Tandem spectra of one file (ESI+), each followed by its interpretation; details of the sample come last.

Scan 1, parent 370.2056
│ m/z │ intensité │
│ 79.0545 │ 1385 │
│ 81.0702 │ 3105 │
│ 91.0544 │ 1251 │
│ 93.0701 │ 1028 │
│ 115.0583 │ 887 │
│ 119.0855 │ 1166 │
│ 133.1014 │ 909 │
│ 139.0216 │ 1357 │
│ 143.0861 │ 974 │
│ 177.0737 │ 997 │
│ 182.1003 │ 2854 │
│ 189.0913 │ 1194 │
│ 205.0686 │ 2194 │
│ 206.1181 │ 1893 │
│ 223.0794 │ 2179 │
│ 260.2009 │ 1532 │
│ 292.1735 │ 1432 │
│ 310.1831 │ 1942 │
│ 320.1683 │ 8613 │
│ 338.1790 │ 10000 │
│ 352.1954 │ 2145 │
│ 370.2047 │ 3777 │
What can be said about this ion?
The ion is C19H32NO4S+. Confidence 0.95. tR 757 s.
Peaks:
  370.2047 C19H32NO4S+ precursor
  352.1954 C19H30NO3S+ loss of H2O
  338.1790 C18H28NO3S+ loss of CH4O
  320.1683 C18H26NO2S+ loss of CH6O2
  310.1831 C17H28NO2S+ loss of C2H4O2
  292.1735 C17H26NOS+ loss of C2H6O3
  260.2009 C17H26NO+
  223.0794 C12H15O2S+
  206.1181 C12H16NO2+
  189.0913 C12H13O2+
  182.1003 C10H16NS+
  177.0737 C11H13S+
  143.0861 C11H11+
  139.0216 C7H7OS+
  133.1014 C10H13+
  119.0855 C9H11+
  115.0583 C6H11S+
  93.0701 C7H9+
  91.0544 C7H7+
  81.0702 C6H9+
  79.0545 C6H7+

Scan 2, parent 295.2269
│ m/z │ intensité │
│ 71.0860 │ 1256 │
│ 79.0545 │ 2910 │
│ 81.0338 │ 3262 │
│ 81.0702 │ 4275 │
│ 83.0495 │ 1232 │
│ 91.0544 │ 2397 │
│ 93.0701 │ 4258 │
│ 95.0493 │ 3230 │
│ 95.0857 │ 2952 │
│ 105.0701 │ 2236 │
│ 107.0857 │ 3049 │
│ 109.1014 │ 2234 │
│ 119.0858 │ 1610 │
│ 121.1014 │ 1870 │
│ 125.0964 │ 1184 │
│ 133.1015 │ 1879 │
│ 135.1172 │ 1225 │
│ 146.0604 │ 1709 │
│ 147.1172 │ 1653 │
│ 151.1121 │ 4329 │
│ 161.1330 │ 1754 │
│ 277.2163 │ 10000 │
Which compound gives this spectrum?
Level 3: C18H30O3 | [M+H]+ | FA 18:3;O or isomer. tR 765 s.
Peaks:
  277.2163 C18H29O2+ loss of H2O
  161.1330 C12H17+
  151.1121 C10H15O+
  147.1172 C11H15+
  135.1172 C10H15+
  133.1015 C10H13+
  125.0964 C8H13O+
  121.1014 C9H13+
  119.0858 C9H11+
  109.1014 C8H13+
  107.0857 C8H11+
  105.0701 C8H9+
  95.0857 C7H11+
  95.0493 C6H7O+
  93.0701 C7H9+
  91.0544 C7H7+
  83.0495 C5H7O+
  81.0702 C6H9+
  81.0338 C5H5O+
  79.0545 C6H7+
  71.0860 C5H11+

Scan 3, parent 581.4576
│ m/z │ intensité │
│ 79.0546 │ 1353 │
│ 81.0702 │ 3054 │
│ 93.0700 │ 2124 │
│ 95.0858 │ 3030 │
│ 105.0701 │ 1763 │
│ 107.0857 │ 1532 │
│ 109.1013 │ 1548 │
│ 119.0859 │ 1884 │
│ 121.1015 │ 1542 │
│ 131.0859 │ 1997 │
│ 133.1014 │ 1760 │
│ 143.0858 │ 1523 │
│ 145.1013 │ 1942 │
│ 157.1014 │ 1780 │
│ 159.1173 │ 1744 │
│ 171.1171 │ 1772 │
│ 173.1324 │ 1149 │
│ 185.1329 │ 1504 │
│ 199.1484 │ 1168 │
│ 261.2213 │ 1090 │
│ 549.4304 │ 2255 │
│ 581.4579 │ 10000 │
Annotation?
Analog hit: DG 36:6 | [M+H-H2O]+ | delta -14.0157 | -CH2. That gives C38H61O4+. The formula is firmer than the structure. tR 770 s.
Peaks:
  581.4579 C38H61O4+ precursor
  261.2213 C18H29O+
  185.1329 C14H17+
  173.1324 C13H17+
  171.1171 C13H15+
  159.1173 C12H15+
  157.1014 C12H13+
  145.1013 C11H13+
  143.0858 C11H11+
  133.1014 C10H13+
  131.0859 C10H11+
  121.1015 C9H13+
  119.0859 C9H11+
  109.1013 C8H13+
  107.0857 C8H11+
  105.0701 C8H9+
  95.0858 C7H11+
  93.0700 C7H9+
  81.0702 C6H9+
  79.0546 C6H7+

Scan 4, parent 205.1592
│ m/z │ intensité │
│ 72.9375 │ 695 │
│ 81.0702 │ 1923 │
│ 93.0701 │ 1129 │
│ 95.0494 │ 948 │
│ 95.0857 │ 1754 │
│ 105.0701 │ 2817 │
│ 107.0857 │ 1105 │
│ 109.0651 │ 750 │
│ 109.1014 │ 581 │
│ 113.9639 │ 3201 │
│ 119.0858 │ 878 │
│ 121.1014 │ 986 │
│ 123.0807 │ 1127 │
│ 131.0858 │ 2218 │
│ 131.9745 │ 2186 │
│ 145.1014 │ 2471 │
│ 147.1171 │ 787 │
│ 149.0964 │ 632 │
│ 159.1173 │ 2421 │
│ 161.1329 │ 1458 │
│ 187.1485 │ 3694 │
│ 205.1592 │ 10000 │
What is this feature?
The ion is C14H21O+. Confidence 1.00. tR 774 s.
Peaks:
  205.1592 C14H21O+ precursor
  187.1485 C14H19+ loss of H2O
  161.1329 C12H17+ loss of C2H4O
  159.1173 C12H15+ loss of C2H6O
  149.0964 C10H13O+ loss of C4H8
  147.1171 C11H15+ loss of C3H6O
  145.1014 C11H13+ loss of C3H8O
  131.0858 C10H11+ loss of C4H10O
  123.0807 C8H11O+ loss of C6H10
  121.1014 C9H13+ loss of C5H8O
  119.0858 C9H11+ loss of C5H10O
  109.1014 C8H13+ loss of C6H8O
  109.0651 C7H9O+ loss of C7H12
  107.0857 C8H11+ loss of C6H10O
  105.0701 C8H9+
  95.0857 C7H11+
  95.0494 C6H7O+
  93.0701 C7H9+
  81.0702 C6H9+

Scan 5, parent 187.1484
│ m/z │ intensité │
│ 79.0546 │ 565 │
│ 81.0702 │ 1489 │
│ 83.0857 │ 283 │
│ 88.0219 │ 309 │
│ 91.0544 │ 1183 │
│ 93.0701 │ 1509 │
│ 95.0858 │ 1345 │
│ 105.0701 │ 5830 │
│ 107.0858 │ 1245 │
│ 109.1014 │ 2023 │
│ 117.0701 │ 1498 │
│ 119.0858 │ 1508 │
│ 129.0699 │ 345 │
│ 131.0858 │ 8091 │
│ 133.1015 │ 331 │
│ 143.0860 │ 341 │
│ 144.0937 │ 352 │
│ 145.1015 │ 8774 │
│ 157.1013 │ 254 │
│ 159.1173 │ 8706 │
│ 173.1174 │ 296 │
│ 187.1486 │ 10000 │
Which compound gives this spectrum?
The ion is C14H19+. Confidence 1.00. Possibly an in-source product of scan 4. tR 775 s.
Peaks:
  187.1486 C14H19+ precursor
  159.1173 C12H15+ loss of C2H4
  145.1015 C11H13+ loss of C3H6
  131.0858 C10H11+ loss of C4H8
  119.0858 C9H11+ loss of C5H8
  117.0701 C9H9+ loss of C5H10
  109.1014 C8H13+ loss of C6H6
  107.0858 C8H11+ loss of C6H8
  105.0701 C8H9+ loss of C6H10
  95.0858 C7H11+ loss of C7H8
  93.0701 C7H9+ loss of C7H10
  91.0544 C7H7+ loss of C7H12
  81.0702 C6H9+
  79.0546 C6H7+

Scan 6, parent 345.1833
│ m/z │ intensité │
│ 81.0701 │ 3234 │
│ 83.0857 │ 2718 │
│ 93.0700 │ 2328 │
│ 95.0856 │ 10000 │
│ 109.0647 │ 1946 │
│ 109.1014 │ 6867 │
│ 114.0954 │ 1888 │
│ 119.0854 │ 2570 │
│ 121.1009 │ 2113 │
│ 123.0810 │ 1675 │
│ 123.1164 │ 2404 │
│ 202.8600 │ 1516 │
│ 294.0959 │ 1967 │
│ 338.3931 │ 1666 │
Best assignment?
The ion is C19H30KO3+. This ion alone may not settle the call. Confidence 0.96. tR 785 s.
Peaks:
  123.1164 C9H15+
  123.0810 C8H11O+
  121.1009 C9H13+
  119.0854 C9H11+
  109.1014 C8H13+
  109.0647 C7H9O+
  95.0856 C7H11+
  93.0700 C7H9+
  83.0857 C6H11+
  81.0701 C6H9+

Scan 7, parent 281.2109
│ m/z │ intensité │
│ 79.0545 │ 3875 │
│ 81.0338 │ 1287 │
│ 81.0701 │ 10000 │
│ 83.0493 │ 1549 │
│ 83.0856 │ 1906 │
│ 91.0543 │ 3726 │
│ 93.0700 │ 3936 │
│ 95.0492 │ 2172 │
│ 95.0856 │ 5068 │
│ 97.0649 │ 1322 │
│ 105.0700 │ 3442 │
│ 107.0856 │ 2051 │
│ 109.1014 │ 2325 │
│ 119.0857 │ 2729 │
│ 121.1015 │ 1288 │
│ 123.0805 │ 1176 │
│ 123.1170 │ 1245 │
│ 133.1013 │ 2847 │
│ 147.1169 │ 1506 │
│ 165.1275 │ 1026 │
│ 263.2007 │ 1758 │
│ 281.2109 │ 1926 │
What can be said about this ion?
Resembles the [M+H]+ spectrum of 8-[3-oxo-2-[(E)-pent-2-enyl]cyclopenten-1-yl]octanoic acid (CCC=CCC1=C(CCCCCCCC(=O)O)CCC1=O, m/z 293.2111); the precursor differs by -C. Formula C17H28O3, [M+H]+. The formula is firmer than the structure. tR 791 s.
Peaks:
  281.2109 C17H29O3+ precursor
  263.2007 C17H27O2+ loss of H2O
  165.1275 C11H17O+
  147.1169 C11H15+
  133.1013 C10H13+
  123.1170 C9H15+
  123.0805 C8H11O+
  121.1015 C9H13+
  119.0857 C9H11+
  109.1014 C8H13+
  107.0856 C8H11+
  105.0700 C8H9+
  97.0649 C6H9O+
  95.0856 C7H11+
  95.0492 C6H7O+
  93.0700 C7H9+
  91.0543 C7H7+
  83.0856 C6H11+
  83.0493 C5H7O+
  81.0701 C6H9+
  79.0545 C6H7+

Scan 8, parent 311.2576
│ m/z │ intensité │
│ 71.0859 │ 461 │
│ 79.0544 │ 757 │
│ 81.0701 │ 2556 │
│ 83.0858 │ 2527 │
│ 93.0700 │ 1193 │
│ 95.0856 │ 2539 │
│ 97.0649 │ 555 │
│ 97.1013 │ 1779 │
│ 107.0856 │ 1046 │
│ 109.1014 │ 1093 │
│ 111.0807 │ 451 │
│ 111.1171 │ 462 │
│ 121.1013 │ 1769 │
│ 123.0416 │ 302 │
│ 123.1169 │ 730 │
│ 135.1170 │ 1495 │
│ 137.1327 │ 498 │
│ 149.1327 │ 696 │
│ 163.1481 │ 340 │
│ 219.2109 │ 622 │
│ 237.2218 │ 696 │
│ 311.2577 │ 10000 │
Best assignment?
The ion is C19H35O3+. Class: Glycerolipids. Confidence 1.00. tR 793 s.
Peaks:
  311.2577 C19H35O3+ precursor
  237.2218 C16H29O+ loss of C3H6O2
  219.2109 C16H27+ loss of C3H8O3
  163.1481 C12H19+
  149.1327 C11H17+
  137.1327 C10H17+
  135.1170 C10H15+
  123.1169 C9H15+
  121.1013 C9H13+
  111.1171 C8H15+
  111.0807 C7H11O+
  109.1014 C8H13+
  107.0856 C8H11+
  97.1013 C7H13+
  97.0649 C6H9O+
  95.0856 C7H11+
  93.0700 C7H9+
  83.0858 C6H11+
  81.0701 C6H9+
  79.0544 C6H7+
  71.0859 C5H11+

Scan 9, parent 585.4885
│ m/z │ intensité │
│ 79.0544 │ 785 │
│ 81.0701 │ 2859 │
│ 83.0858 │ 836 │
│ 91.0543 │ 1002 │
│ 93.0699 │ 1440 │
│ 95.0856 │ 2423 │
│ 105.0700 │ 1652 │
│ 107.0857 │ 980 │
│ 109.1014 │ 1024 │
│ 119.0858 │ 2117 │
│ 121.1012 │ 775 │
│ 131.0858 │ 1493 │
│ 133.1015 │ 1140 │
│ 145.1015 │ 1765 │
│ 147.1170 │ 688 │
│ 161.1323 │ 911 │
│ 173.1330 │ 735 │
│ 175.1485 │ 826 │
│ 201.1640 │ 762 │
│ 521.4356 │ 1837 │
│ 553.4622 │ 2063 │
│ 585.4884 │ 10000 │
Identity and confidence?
The ion is C38H65O4+. Confidence 0.96. tR 796 s.
Peaks:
  585.4884 C38H65O4+ precursor
  553.4622 C37H61O3+ loss of CH4O
  521.4356 C36H57O2+ loss of C2H8O2
  201.1640 C15H21+
  175.1485 C13H19+
  173.1330 C13H17+
  161.1323 C12H17+
  147.1170 C11H15+
  145.1015 C11H13+
  133.1015 C10H13+
  131.0858 C10H11+
  121.1012 C9H13+
  119.0858 C9H11+
  109.1014 C8H13+
  107.0857 C8H11+
  105.0700 C8H9+
  95.0856 C7H11+
  93.0699 C7H9+
  91.0543 C7H7+
  83.0858 C6H11+
  81.0701 C6H9+
  79.0544 C6H7+

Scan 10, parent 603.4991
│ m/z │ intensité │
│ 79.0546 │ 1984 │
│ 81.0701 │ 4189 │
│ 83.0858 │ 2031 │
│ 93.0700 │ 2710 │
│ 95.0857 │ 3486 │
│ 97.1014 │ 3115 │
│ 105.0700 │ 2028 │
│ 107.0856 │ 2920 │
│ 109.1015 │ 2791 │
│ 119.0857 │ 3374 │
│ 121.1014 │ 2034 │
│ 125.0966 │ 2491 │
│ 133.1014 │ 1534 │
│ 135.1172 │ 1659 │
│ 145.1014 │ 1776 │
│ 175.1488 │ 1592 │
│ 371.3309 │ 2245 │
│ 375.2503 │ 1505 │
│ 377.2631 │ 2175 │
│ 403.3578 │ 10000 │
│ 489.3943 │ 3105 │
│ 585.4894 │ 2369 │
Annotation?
The ion is C38H67O5+. Confidence 0.90. tR 797 s.
Peaks:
  585.4894 C38H65O4+ loss of H2O
  489.3943 C31H53O4+
  403.3578 C27H47O2+
  371.3309 C26H43O+
  175.1488 C13H19+
  145.1014 C11H13+
  135.1172 C10H15+
  133.1014 C10H13+
  125.0966 C8H13O+
  121.1014 C9H13+
  119.0857 C9H11+
  109.1015 C8H13+
  107.0856 C8H11+
  105.0700 C8H9+
  97.1014 C7H13+
  95.0857 C7H11+
  93.0700 C7H9+
  83.0858 C6H11+
  81.0701 C6H9+
  79.0546 C6H7+

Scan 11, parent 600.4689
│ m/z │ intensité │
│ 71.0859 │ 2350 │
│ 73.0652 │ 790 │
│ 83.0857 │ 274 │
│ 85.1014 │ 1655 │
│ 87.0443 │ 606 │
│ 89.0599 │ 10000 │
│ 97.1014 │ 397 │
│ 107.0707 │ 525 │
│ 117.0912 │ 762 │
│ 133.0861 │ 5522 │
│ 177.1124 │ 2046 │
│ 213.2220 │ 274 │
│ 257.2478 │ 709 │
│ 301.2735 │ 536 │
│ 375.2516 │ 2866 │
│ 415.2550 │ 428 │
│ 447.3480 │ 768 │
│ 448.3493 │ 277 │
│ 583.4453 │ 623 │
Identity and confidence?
C30H62O10, [M+NH4]+: Polidocanol or an isomer (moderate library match). CCCCCCCCCCCCOCCOCCOCCOCCOCCOCCOCCOCCOCCO Chain, branch and double-bond positions are not determined. (Organic oxygen compounds > Organooxygen compounds). tR 798 s.
Peaks:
  415.2550 C18H39O10+
  301.2735 C18H37O3+
  257.2478 C16H33O2+
  213.2220 C14H29O+
  177.1124 C8H17O4+
  133.0861 C6H13O3+
  117.0912 C6H13O2+
  107.0707 C4H11O3+
  97.1014 C7H13+
  89.0599 C4H9O2+
  87.0443 C4H7O2+
  85.1014 C6H13+
  83.0857 C6H11+
  73.0652 C4H9O+
  71.0859 C5H11+

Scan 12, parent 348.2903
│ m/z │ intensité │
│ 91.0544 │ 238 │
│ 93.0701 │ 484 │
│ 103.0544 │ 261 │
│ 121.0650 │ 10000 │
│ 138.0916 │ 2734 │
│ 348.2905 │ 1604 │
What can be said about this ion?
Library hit: CCCCCCCCCCCCCC(=O)NCCc1ccc(O)cc1; C22H37NO2; [M+H]+. Chain, branch and double-bond positions are not determined. tR 804 s.
Peaks:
  348.2905 C22H38NO2+ precursor
  138.0916 C8H12NO+
  121.0650 C8H9O+
  103.0544 C8H7+
  93.0701 C7H9+
  91.0544 C7H7+

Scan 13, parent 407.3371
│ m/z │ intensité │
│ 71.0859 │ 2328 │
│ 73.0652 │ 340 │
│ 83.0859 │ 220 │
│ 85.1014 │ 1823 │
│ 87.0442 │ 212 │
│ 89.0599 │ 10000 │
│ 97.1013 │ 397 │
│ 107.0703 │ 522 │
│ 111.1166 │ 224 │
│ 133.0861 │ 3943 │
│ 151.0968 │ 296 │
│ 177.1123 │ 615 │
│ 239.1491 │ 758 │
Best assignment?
[M+H]+, C22H46O6, CCCCCCCCCCCCOCCOCCOCCOCCOCCO, Laureth-5 [level 2] Branching and double-bond position are not determined by this spectrum. Belongs to Organooxygen compounds. tR 805 s.
Peaks:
  239.1491 C10H23O6+
  151.0968 C6H15O4+
  111.1166 C8H15+
  97.1013 C7H13+
  87.0442 C4H7O2+
  85.1014 C6H13+
  83.0859 C6H11+
  73.0652 C4H9O+
  71.0859 C5H11+

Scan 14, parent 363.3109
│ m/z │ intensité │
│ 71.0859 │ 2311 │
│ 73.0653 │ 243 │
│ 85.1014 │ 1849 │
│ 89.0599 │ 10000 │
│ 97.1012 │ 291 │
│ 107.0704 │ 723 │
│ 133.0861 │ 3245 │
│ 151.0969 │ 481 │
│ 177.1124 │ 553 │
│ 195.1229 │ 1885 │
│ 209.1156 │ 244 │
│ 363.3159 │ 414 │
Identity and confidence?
The ion is C20H43O5+. Class: Organooxygen compounds. Confidence 1.00. tR 806 s.
Peaks:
  195.1229 C8H19O5+
  151.0969 C6H15O4+
  107.0704 C4H11O3+
  85.1014 C6H13+
  71.0859 C5H11+

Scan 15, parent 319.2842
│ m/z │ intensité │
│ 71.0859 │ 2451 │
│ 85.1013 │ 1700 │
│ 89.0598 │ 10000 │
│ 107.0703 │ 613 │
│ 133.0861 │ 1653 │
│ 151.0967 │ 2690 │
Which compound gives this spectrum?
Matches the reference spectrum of Triethylene Glycol Monododecyl Ether. Formula C18H38O4, ion [M+H]+, structure CCCCCCCCCCCCOCCOCCOCCO. Chain, branch and double-bond positions are not determined. tR 808 s.
Peaks:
  151.0967 C6H15O4+
  107.0703 C4H11O3+
  85.1013 C6H13+
  71.0859 C5H11+

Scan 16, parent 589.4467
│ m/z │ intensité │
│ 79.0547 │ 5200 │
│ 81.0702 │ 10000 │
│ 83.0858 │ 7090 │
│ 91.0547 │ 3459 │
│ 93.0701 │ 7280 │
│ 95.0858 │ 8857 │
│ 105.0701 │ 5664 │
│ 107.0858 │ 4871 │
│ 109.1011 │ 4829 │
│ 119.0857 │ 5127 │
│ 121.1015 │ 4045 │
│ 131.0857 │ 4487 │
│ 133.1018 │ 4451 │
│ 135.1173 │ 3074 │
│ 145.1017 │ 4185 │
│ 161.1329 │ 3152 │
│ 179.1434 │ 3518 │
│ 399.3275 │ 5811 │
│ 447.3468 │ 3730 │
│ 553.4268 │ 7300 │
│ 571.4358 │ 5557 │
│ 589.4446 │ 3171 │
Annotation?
The ion is C36H61O6+. Confidence 0.96. tR 810 s.
Peaks:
  589.4446 C36H61O6+ precursor
  571.4358 C36H59O5+ loss of H2O
  553.4268 C36H57O4+ loss of 2 H2O
  447.3468 C28H47O4+
  399.3275 C27H43O2+
  179.1434 C12H19O+
  161.1329 C12H17+
  145.1017 C11H13+
  135.1173 C10H15+
  133.1018 C10H13+
  131.0857 C10H11+
  121.1015 C9H13+
  119.0857 C9H11+
  109.1011 C8H13+
  107.0858 C8H11+
  105.0701 C8H9+
  95.0858 C7H11+
  93.0701 C7H9+
  91.0547 C7H7+
  83.0858 C6H11+
  81.0702 C6H9+
  79.0547 C6H7+

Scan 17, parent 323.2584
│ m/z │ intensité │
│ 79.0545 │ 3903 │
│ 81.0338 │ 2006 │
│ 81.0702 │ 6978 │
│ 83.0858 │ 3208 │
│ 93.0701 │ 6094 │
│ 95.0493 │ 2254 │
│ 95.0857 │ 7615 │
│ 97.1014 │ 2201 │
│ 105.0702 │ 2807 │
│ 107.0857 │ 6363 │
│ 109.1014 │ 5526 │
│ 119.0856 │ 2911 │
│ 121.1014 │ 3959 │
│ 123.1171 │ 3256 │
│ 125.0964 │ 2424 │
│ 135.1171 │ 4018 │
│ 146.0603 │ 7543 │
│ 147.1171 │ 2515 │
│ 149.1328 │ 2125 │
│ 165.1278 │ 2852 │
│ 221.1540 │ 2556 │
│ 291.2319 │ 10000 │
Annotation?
The ion is C20H35O3+. Confidence 1.00. tR 823 s.
Peaks:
  291.2319 C19H31O2+ loss of CH4O
  221.1540 C14H21O2+
  165.1278 C11H17O+
  149.1328 C11H17+
  147.1171 C11H15+
  135.1171 C10H15+
  125.0964 C8H13O+
  123.1171 C9H15+
  121.1014 C9H13+
  119.0856 C9H11+
  109.1014 C8H13+
  107.0857 C8H11+
  105.0702 C8H9+
  97.1014 C7H13+
  95.0857 C7H11+
  95.0493 C6H7O+
  93.0701 C7H9+
  83.0858 C6H11+
  81.0702 C6H9+
  81.0338 C5H5O+
  79.0545 C6H7+

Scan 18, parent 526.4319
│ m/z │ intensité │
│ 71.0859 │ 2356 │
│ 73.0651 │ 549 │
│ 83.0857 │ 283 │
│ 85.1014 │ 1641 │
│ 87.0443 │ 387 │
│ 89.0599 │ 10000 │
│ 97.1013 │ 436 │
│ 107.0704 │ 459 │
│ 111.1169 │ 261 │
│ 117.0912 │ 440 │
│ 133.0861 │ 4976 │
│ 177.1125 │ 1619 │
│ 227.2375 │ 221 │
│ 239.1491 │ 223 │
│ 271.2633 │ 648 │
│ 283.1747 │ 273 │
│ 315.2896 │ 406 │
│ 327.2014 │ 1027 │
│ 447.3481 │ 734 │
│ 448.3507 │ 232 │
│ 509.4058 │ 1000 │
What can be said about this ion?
Likely formula C27H56O8 ([M+NH4]+, ion C27H60NO8+). Class: Organooxygen compounds. Confidence 0.94. tR 828 s.
Possible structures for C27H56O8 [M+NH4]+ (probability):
  CCCCCCCCCCCCCOCCOCCOCCOCCOCCOCCOCCO 0.19
  CCCCCCCCCCCC(C)OCCOCCOCCOCCOCCOCCOCCO (in silico) 0.10
  something else 0.71
Peaks:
  509.4058 C27H57O8+ loss of NH3
  327.2014 C14H31O8+
  271.2633 C17H35O2+
  117.0912 C6H13O2+
  107.0704 C4H11O3+
  97.1013 C7H13+
  85.1014 C6H13+
  73.0651 C4H9O+
  71.0859 C5H11+

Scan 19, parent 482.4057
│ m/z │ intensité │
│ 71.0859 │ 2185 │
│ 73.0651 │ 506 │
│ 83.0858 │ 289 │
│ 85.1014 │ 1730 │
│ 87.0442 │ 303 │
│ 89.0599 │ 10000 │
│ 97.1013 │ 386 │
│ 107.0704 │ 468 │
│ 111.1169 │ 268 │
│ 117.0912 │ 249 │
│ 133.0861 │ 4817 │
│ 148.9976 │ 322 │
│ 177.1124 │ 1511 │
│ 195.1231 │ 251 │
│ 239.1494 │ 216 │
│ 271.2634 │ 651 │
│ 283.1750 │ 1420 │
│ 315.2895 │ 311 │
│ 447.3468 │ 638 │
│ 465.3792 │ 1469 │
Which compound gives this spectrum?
Likely formula C25H52O7 ([M+NH4]+, ion C25H56NO7+). Class: Organooxygen compounds. Confidence 0.97. tR 829 s.
Possible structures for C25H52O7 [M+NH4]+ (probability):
  CCCCCCCCCCCCCOCCOCCOCCOCCOCCOCCO 0.30
  CC(C)CCCCCCCCCCOCCOCCOCCOCCOCCOCCO 0.11
  something else 0.59
Peaks:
  465.3792 C25H53O7+ loss of NH3
  283.1750 C12H27O7+
  107.0704 C4H11O3+
  85.1014 C6H13+
  73.0651 C4H9O+
  71.0859 C5H11+

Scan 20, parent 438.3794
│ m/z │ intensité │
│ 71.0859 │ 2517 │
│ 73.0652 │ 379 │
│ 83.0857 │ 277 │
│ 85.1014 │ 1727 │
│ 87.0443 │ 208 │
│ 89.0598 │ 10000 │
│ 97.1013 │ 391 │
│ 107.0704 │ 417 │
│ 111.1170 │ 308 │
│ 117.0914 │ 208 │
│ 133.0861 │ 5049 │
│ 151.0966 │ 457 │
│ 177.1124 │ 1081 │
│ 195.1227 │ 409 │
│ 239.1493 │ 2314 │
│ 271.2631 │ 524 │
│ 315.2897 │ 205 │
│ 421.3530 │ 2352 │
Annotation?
Likely formula C23H48O6 ([M+NH4]+, ion C23H52NO6+). Class: Organooxygen compounds. Confidence 0.98. tR 831 s.
Possible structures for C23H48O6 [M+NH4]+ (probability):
  2-[2-[2-[2-(2-tridecoxyethoxy)ethoxy]ethoxy]ethoxy]ethanol, CCCCCCCCCCCCCOCCOCCOCCOCCOCCO 0.30
  something else 0.70
Peaks:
  421.3530 C23H49O6+ loss of NH3
  239.1493 C10H23O6+
  195.1227 C8H19O5+
  151.0966 C6H15O4+
  107.0704 C4H11O3+
  85.1014 C6H13+
  71.0859 C5H11+

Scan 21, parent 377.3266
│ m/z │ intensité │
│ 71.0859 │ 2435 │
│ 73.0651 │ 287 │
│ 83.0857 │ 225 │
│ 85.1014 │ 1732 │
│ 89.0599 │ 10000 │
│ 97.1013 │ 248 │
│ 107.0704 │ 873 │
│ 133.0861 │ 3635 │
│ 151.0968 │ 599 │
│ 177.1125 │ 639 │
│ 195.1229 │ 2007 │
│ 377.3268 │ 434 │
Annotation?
The ion is C21H45O5+. Class: Organooxygen compounds. Confidence 1.00. tR 832 s.
Peaks:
  377.3268 C21H45O5+ precursor
  195.1229 C8H19O5+
  151.0968 C6H15O4+
  107.0704 C4H11O3+
  85.1014 C6H13+
  71.0859 C5H11+

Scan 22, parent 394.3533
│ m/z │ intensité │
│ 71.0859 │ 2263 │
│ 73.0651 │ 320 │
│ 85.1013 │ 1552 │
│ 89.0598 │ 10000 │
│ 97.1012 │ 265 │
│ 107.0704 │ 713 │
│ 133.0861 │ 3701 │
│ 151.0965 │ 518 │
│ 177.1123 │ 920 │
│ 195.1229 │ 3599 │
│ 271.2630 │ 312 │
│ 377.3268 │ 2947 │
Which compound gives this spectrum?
Likely formula C21H44O5 ([M+NH4]+, ion C21H48NO5+). Class: Organooxygen compounds. Confidence 0.98. tR 833 s.
Possible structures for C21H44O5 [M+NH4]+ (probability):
  2-[2-[2-(2-tridecoxyethoxy)ethoxy]ethoxy]ethanol, CCCCCCCCCCCCCOCCOCCOCCOCCO 0.30
  2-[2-[2-[2-(11-methyldodecoxy)ethoxy]ethoxy]ethoxy]ethanol, CC(C)CCCCCCCCCCOCCOCCOCCOCCO 0.05
  something else 0.65
Peaks:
  377.3268 C21H45O5+ loss of NH3
  195.1229 C8H19O5+
  151.0965 C6H15O4+
  107.0704 C4H11O3+
  85.1013 C6H13+
  71.0859 C5H11+

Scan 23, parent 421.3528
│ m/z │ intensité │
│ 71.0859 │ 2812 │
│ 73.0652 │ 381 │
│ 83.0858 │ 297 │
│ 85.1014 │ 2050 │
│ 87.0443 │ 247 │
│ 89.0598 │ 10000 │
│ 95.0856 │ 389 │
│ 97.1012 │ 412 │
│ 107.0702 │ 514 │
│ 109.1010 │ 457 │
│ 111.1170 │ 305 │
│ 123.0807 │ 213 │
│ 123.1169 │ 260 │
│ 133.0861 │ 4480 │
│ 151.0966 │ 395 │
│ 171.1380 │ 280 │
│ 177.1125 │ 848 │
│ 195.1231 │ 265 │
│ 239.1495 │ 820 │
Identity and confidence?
Likely formula C23H48O6 ([M+H]+, ion C23H49O6+). Confidence 0.97. tR 833 s.
Possible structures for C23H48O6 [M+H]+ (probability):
  2-[2-[2-[2-(2-tridecoxyethoxy)ethoxy]ethoxy]ethoxy]ethanol, CCCCCCCCCCCCCOCCOCCOCCOCCOCCO 0.30
  something else 0.70
Peaks:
  239.1495 C10H23O6+
  109.1010 C8H13+
  107.0702 C4H11O3+
  97.1012 C7H13+
  85.1014 C6H13+
  71.0859 C5H11+

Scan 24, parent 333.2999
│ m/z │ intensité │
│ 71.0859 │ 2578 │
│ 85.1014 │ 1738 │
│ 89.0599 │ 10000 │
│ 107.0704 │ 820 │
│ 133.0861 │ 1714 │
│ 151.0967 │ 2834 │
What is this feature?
The ion is C19H41O4+. Class: Organooxygen compounds. Confidence 1.00. tR 835 s.
Peaks:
  151.0967 C6H15O4+
  107.0704 C4H11O3+
  85.1014 C6H13+
  71.0859 C5H11+

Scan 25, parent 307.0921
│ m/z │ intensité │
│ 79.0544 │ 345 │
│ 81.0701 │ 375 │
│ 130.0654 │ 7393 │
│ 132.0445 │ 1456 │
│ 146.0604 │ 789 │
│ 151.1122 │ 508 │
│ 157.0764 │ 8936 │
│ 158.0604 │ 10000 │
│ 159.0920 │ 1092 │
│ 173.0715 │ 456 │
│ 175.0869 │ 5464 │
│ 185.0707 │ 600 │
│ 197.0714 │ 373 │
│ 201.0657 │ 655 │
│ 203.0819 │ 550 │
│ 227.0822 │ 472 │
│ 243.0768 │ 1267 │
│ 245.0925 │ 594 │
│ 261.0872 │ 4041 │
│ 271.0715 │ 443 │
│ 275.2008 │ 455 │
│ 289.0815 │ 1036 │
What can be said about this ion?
Likely formula C14H14N2O6 ([M+H]+, ion C14H15N2O6+). Confidence 0.97. tR 836 s.
Peaks:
  289.0815 C14H13N2O5+ loss of H2O
  271.0715 C14H11N2O4+ loss of 2 H2O
  261.0872 C13H13N2O4+ loss of CH2O2
  245.0925 C13H13N2O3+ loss of CH2O3
  243.0768 C13H11N2O3+ loss of CH2O2 + H2O
  227.0822 C13H11N2O2+ loss of CH4O4
  203.0819 C11H11N2O2+
  201.0657 C11H9N2O2+
  185.0707 C11H9N2O+
  175.0869 C10H11N2O+
  173.0715 C10H9N2O+
  159.0920 C10H11N2+
  158.0604 C10H8NO+
  157.0764 C10H9N2+
  146.0604 C9H8NO+
  132.0445 C8H6NO+
  130.0654 C9H8N+

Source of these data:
Organism or sample type: Solanum lycopersicum
Acquired on: Q Exactive
Extract: methanol-water (1:1)
Method: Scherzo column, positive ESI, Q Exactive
Material: Skin
Data set: Tomato Endophyte Positive Mode
Repository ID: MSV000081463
